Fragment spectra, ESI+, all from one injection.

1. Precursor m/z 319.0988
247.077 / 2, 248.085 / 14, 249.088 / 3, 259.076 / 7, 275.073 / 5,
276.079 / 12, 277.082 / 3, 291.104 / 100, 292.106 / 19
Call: The ion is C20H15O4+. (p = 0.98). Observed at 3.1 min.
Peak assignments: 291.104: C19H15O3+ (CO lost); 275.073: C18H11O3+ (C2H4O lost); 259.076: C18H11O2+ (C2H4O2 lost)

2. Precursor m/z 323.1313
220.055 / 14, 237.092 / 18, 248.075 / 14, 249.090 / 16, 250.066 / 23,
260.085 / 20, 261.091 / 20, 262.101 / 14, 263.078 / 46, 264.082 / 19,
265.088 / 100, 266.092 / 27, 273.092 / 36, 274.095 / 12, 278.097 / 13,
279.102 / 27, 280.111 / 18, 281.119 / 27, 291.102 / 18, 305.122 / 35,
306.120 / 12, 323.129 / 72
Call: The ion is C20H19O4+. (p = 0.95). Observed at 2.0 min.
Peak assignments: 323.129: C20H19O4+ precursor; 291.102: C19H15O3+ (CH4O lost); 281.119: C18H17O3+ (C2H2O lost); 279.102: C18H15O3+ (C2H4O lost); 273.092: C19H13O2+ (CH6O2 lost); 265.088: C17H13O3+ (C3H6O lost); 261.091: C18H13O2+ (C2H6O2 lost); 249.090: C17H13O2+ (C3H6O2 lost); 237.092: C16H13O2+ (C4H6O2 lost)

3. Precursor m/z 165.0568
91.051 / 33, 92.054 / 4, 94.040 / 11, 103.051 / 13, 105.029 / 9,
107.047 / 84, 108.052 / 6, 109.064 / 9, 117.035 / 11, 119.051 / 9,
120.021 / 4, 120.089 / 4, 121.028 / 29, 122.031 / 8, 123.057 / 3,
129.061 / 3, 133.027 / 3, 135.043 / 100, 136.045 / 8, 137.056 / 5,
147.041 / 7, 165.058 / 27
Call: The ion is C9H9O3+. (p = 1.00). Observed at 2.3 min.
Peak assignments: 135.043: C8H7O2+ (CH2O lost); 121.028: C7H5O2+ (C2H4O lost); 117.035: C8H5O+ (CH4O2 lost); 109.064: C7H9O+ (C2O2 lost)

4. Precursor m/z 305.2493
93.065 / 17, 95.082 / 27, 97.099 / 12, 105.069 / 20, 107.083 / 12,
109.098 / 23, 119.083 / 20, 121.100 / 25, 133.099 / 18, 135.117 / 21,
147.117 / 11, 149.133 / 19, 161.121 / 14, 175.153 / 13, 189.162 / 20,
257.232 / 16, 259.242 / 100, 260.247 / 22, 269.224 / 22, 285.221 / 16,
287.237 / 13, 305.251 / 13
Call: The ion is C20H33O2+. (p = 1.00). Observed at 5.3 min.
Peak assignments: 305.251: C20H33O2+ precursor; 287.237: C20H31O+ (H2O lost); 269.224: C20H29+ (2 H2O lost); 259.242: C19H31+ (CH2O2 lost); 189.162: C14H21+ (C6H12O2 lost); 149.133: C11H17+ (C9H16O2 lost); 147.117: C11H15+ (C9H18O2 lost); 135.117: C10H15+ (C10H18O2 lost); 121.100: C9H13+ (C11H20O2 lost); 105.069: C8H9+

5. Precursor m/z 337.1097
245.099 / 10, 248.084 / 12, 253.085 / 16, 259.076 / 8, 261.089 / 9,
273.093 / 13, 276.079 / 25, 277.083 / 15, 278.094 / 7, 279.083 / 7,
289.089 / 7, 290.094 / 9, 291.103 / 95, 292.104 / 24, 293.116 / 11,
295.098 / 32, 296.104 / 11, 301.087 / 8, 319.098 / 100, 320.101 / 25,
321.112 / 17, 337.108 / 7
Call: [M+H]+ of C20H16O5. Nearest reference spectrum 3-hydroxy-8-methoxy-3-methyl-2,4-dihydrobenzo[a]anthracene-1,7,12-trione, COc1cccc2c1C(=O)c1ccc3c(c1C2=O)C(=O)CC(C)(O)C3; the fit is partial, so an isomer is as likely. Observed at 2.6 min.
Peak assignments: 337.108: C20H17O5+ precursor; 319.098: C20H15O4+ (H2O lost); 301.087: C20H13O3+ (2 H2O lost); 295.098: C18H15O4+ (C2H2O lost); 293.116: C19H17O3+ (CO2 lost); 291.103: C19H15O3+ (CH2O2 lost); 277.083: C18H13O3+ (C2H4O2 lost); 273.093: C19H13O2+ (CH2O2 + H2O lost); 261.089: C18H13O2+ (C2H4O3 lost); 253.085: C16H13O3+ (C4H4O2 lost)

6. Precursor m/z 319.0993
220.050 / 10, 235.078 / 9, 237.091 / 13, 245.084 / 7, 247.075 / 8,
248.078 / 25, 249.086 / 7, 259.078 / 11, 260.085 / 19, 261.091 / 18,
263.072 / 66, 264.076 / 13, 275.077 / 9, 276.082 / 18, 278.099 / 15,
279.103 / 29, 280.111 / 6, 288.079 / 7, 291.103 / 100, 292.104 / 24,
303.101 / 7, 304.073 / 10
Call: The ion is C20H15O4+. (p = 0.96). Observed at 2.7 min.
Peak assignments: 291.103: C19H15O3+ (CO lost); 263.072: C17H11O3+ (C3H4O lost); 261.091: C18H13O2+ (C2H2O2 lost); 259.078: C18H11O2+ (C2H4O2 lost); 247.075: C17H11O2+ (C3H4O2 lost); 237.091: C16H13O2+ (C4H2O2 lost)

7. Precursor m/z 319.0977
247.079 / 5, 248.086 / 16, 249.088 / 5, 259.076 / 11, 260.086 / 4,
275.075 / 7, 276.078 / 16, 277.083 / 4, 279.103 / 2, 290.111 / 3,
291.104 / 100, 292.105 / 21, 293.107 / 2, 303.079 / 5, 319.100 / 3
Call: The ion is C20H15O4+. (p = 0.98). Observed at 3.4 min.
Peak assignments: 319.100: C20H15O4+ precursor; 291.104: C19H15O3+ (CO lost); 259.076: C18H11O2+ (C2H4O2 lost)

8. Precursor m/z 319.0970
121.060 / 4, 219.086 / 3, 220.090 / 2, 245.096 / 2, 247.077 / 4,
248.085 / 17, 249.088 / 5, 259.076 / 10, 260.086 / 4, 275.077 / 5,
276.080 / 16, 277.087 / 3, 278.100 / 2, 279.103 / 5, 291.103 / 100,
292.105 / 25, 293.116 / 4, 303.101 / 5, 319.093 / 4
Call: The ion is C20H15O4+. (p = 0.98). Observed at 3.8 min.
Peak assignments: 319.093: C20H15O4+ precursor; 291.103: C19H15O3+ (CO lost); 259.076: C18H11O2+ (C2H4O2 lost)

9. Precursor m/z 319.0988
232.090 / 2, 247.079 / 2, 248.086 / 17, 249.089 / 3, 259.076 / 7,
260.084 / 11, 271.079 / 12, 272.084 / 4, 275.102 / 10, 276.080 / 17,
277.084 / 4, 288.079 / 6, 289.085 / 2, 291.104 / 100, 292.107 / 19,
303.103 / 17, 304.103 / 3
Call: The ion is C20H15O4+. (p = 0.98). Observed at 3.2 min.
Peak assignments: 291.104: C19H15O3+ (CO lost); 259.076: C18H11O2+ (C2H4O2 lost)

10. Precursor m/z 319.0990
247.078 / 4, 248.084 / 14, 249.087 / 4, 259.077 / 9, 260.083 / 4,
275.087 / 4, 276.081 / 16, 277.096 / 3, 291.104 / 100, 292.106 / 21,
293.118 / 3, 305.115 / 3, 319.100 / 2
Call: The ion is C20H15O4+. (p = 0.98). Observed at 3.7 min.
Peak assignments: 319.100: C20H15O4+ precursor; 291.104: C19H15O3+ (CO lost); 259.077: C18H11O2+ (C2H4O2 lost)

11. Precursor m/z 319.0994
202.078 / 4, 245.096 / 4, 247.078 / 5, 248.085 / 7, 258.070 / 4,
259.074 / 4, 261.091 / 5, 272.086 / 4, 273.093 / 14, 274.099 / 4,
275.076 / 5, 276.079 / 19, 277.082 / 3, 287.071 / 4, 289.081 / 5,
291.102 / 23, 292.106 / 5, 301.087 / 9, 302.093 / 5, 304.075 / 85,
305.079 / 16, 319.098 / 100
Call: The ion is C20H15O4+. (p = 1.00). Observed at 4.2 min.
Peak assignments: 319.098: C20H15O4+ precursor; 301.087: C20H13O3+ (H2O lost); 291.102: C19H15O3+ (CO lost); 287.071: C19H11O3+ (CH4O lost); 273.093: C19H13O2+ (CH2O2 lost); 261.091: C18H13O2+ (C2H2O2 lost); 259.074: C18H11O2+ (C2H4O2 lost); 247.078: C17H11O2+ (C3H4O2 lost); 245.096: C18H13O+ (C2H2O3 lost)

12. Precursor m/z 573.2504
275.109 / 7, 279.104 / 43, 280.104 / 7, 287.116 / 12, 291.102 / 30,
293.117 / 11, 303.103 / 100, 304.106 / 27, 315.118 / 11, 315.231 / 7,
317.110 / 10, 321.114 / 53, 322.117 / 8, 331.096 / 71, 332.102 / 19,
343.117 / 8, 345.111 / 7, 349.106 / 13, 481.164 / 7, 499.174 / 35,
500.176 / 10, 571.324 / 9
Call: Unassigned. Observed at 5.0 min.

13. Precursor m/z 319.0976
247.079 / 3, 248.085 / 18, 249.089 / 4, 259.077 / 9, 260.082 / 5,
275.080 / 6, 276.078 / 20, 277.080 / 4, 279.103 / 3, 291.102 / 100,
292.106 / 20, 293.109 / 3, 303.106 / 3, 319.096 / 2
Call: The ion is C20H15O4+. (p = 0.98). Observed at 4.0 min.
Peak assignments: 319.096: C20H15O4+ precursor; 291.102: C19H15O3+ (CO lost); 259.077: C18H11O2+ (C2H4O2 lost)

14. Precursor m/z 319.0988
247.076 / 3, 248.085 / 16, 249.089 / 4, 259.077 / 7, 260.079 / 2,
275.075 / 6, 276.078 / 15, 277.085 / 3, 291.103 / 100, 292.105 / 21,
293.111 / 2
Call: The ion is C20H15O4+. (p = 0.98). Observed at 3.4 min.
Peak assignments: 291.103: C19H15O3+ (CO lost); 259.077: C18H11O2+ (C2H4O2 lost)

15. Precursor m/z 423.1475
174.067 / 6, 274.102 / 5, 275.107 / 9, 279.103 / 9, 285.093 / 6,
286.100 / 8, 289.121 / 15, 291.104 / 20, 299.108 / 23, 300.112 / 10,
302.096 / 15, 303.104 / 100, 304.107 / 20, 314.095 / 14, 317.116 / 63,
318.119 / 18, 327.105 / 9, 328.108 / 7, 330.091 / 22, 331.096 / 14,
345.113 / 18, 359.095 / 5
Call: Ion C24H23O7+, likely [M+H]+ of C24H22O7; structure open. (p = 0.92). Observed at 4.1 min.
Peak assignments: 359.095: C22H15O5+ (C2H8O2 lost); 345.113: C22H17O4+ (C2H6O3 lost); 331.096: C21H15O4+ (C3H8O3 lost); 327.105: C22H15O3+ (C2H8O4 lost); 317.116: C21H17O3+ (C3H6O4 lost); 303.104: C20H15O3+ (C4H8O4 lost); 299.108: C21H15O2+ (C3H8O5 lost); 291.104: C19H15O3+ (C5H8O4 lost); 289.121: C20H17O2+ (C4H6O5 lost); 285.093: C20H13O2+ (C4H10O5 lost); 279.103: C18H15O3+ (C6H8O4 lost); 275.107: C19H15O2+ (C5H8O5 lost)

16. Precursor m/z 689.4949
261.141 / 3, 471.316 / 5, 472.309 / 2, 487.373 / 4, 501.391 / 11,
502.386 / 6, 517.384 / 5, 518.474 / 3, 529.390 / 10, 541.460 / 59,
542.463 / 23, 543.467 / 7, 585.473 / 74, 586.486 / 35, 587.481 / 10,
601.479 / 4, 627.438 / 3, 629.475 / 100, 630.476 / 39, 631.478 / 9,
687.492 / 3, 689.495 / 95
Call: Unassigned. Observed at 6.7 min.

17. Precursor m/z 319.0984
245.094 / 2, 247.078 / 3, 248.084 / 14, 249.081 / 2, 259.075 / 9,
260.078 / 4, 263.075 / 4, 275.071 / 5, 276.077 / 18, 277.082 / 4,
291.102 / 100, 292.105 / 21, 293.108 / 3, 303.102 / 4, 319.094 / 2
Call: The ion is C20H15O4+. (p = 0.98). Observed at 2.5 min.
Peak assignments: 319.094: C20H15O4+ precursor; 291.102: C19H15O3+ (CO lost); 275.071: C18H11O3+ (C2H4O lost); 259.075: C18H11O2+ (C2H4O2 lost)

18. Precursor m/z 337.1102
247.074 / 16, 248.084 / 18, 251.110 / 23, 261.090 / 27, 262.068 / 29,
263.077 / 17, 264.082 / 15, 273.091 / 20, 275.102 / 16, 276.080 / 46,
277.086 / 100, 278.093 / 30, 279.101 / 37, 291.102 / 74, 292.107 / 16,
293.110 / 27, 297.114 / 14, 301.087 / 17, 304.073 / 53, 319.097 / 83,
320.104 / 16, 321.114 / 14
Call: Formula C20H16O5, ion [M+H]+. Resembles 3-hydroxy-8-methoxy-3-methyl-2,4-dihydrobenzo[a]anthracene-1,7,12-trione (C1(=O)c2ccc3c(c2C(=O)c2cccc(OC)c21)C(=O)CC(C)(O)C3) but not peak for peak; possibly an isomer. Observed at 2.2 min.
Peak assignments: 319.097: C20H15O4+ (H2O lost); 301.087: C20H13O3+ (2 H2O lost); 291.102: C19H15O3+ (CH2O2 lost); 279.101: C18H15O3+ (C2H2O2 lost); 277.086: C18H13O3+ (C2H4O2 lost); 273.091: C19H13O2+ (CH2O2 + H2O lost); 261.090: C18H13O2+ (C2H4O3 lost); 251.110: C17H15O2+ (C3H2O3 lost); 247.074: C17H11O2+ (C3H6O3 lost)

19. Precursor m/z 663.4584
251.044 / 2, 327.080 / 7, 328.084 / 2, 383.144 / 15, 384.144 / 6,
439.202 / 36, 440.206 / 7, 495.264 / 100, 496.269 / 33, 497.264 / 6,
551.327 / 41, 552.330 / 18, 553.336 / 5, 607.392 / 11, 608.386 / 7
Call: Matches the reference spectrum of Tris(2,4-di-tert-butylphenyl)phosphate. Formula C42H63O4P, ion [M+H]+, structure C(C)(C)(C)c1cc(C(C)(C)C)ccc1OP(=O)(Oc1ccc(C(C)(C)C)cc1C(C)(C)C)Oc1ccc(C(C)(C)C)cc1C(C)(C)C. Stereochemistry is not determined. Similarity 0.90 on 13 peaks. Observed at 7.1 min.
Peak assignments: 607.392: C38H56O4P+ (C4H8 lost); 551.327: C34H48O4P+ (C8H16 lost); 495.264: C30H40O4P+ (C12H24 lost); 439.202: C26H32O4P+; 383.144: C22H24O4P+

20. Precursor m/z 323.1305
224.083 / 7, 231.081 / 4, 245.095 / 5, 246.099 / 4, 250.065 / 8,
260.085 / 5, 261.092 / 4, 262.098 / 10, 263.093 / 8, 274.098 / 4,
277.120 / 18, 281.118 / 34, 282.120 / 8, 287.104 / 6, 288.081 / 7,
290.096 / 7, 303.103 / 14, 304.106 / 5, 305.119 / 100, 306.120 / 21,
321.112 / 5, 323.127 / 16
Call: Best ion formula, uncertain: C20H19O4+. (p = 0.59). Observed at 2.5 min.
Peak assignments: 323.127: C20H19O4+ precursor; 305.119: C20H17O3+ (H2O lost); 287.104: C20H15O2+ (2 H2O lost); 281.118: C18H17O3+ (C2H2O lost); 277.120: C19H17O2+ (CH2O2 lost); 261.092: C18H13O2+ (C2H6O2 lost); 245.095: C18H13O+ (C2H6O3 lost)

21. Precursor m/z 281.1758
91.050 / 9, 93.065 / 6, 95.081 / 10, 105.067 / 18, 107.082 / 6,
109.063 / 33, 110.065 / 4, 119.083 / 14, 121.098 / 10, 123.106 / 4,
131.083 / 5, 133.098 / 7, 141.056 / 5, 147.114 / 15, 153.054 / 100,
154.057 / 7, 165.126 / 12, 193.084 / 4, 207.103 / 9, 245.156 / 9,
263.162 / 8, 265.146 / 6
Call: Ion C16H25O4+, likely [M+H]+ of C16H24O4; structure open. (p = 0.90). Observed at 2.6 min.
Ranked candidates for C16H24O4 [M+H]+: Myxostiolide, C=C1CC(CCCCCCC)OC2OC(=O)C(OC)=C12 (0.15); Fusarester D, CCC(CO)CC(C)C=C(C)c1cc(=O)cc(OC)o1 (0.07); not listed (0.78)
Peak assignments: 265.146: C15H21O4+ (CH4 lost); 263.162: C16H23O3+ (H2O lost); 245.156: C16H21O2+ (2 H2O lost); 207.103: C12H15O3+ (C4H10O lost); 193.084: C11H13O3+ (C5H12O lost); 165.126: C11H17O+ (C5H8O3 lost); 153.054: C8H9O3+ (C8H16O lost); 141.056: C7H9O3+ (C9H16O lost)

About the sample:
Organism: Streptomyces sp. QL37
MS platform: microTOF LC
Preparation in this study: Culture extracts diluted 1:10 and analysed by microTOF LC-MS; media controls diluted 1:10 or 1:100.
Sample metadata: medium: minimal medium (MM); genotype: empty vector pSET152
Dataset: Streptomyces species QL37 standards
